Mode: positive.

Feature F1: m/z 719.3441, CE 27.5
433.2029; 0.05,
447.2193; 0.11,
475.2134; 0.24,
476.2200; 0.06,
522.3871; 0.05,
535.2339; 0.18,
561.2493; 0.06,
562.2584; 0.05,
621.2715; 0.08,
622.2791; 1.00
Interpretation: No confident match or formula.

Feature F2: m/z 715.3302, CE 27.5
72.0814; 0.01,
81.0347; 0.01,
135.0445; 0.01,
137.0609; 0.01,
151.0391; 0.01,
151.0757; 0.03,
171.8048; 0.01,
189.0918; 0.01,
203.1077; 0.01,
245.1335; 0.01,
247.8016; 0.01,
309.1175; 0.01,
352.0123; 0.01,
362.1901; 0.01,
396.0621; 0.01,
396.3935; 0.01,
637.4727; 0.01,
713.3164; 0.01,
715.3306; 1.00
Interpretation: Unassigned.

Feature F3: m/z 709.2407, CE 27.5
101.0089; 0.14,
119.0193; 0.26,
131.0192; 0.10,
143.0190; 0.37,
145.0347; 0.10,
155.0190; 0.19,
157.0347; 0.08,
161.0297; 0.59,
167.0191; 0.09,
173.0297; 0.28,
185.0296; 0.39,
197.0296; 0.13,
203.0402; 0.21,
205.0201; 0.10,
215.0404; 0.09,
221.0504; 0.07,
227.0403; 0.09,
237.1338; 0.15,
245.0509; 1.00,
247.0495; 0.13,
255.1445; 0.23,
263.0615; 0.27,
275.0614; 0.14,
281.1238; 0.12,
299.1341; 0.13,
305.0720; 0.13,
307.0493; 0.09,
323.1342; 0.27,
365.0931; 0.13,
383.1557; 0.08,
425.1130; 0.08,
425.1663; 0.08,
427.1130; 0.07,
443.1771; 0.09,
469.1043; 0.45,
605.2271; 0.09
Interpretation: Not annotated.

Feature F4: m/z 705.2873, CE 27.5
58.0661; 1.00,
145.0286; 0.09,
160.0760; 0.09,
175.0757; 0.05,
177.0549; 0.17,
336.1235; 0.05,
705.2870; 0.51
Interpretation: No confident match or formula.

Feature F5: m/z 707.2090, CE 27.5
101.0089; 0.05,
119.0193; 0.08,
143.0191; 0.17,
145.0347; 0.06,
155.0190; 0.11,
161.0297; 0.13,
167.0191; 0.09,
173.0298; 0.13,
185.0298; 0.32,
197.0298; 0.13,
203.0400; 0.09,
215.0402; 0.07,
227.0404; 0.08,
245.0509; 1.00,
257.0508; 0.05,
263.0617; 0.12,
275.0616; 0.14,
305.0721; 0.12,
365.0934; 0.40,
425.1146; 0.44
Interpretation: No confident match or formula.

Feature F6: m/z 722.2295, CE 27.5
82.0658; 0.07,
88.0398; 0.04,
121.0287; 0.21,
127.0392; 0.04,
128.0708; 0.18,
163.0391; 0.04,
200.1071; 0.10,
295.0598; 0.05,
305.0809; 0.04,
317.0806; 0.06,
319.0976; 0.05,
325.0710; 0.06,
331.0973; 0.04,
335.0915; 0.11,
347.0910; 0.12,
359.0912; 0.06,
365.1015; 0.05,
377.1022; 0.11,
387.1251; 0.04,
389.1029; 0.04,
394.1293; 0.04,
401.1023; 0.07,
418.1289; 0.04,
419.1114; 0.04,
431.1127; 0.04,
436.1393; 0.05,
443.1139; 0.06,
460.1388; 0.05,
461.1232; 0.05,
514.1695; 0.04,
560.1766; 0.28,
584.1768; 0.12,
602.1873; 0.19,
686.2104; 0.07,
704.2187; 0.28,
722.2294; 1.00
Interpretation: Ion C33H40NO17+, likely [M+H]+ of C33H39NO17; structure open.
Fragment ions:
  82.0658 C5H8N+
  88.0398 C3H6NO2+
  121.0287 C7H5O2+
  127.0392 C6H7O3+
  128.0708 C6H10NO2+
  163.0391 C9H7O3+
  200.1071 C13H14NO+
  305.0809 C19H13O4+
  317.0806 C20H13O4+
  319.0976 C20H15O4+
  325.0710 C18H13O6+
  331.0973 C21H15O4+
  335.0915 C20H15O5+
  359.0912 C22H15O5+
  377.1022 C22H17O6+
  387.1251 C27H17NO2+•
  389.1029 C23H17O6+
  394.1293 C22H20NO6+
  418.1289 C24H20NO6+
  436.1393 C24H22NO7+
  460.1388 C23H24O10+•
  514.1695 C23H30O13+•
  560.1766 C27H30NO12+
  584.1768 C29H30NO12+
  602.1873 C29H32NO13+
  686.2104 C33H36NO15+
  704.2187 C33H38NO16+
  722.2294 precursor

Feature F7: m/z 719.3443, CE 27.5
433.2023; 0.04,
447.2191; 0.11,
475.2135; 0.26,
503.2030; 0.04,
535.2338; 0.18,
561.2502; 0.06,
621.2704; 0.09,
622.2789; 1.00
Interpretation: Unassigned.

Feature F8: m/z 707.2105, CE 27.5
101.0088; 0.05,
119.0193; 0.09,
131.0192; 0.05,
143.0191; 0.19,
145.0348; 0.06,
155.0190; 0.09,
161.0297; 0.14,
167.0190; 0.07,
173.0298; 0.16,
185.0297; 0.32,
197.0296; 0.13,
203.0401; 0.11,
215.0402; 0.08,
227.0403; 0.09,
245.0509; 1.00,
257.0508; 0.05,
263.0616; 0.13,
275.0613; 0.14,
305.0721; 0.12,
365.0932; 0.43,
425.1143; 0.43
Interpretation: Unknown.

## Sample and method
Study organism: Zanthoxylum armatum
Mass spectrometer: Q Exactive
Title: Reference metabolome of Zanthoxylum armatum, several tissues, redundant spectra removed
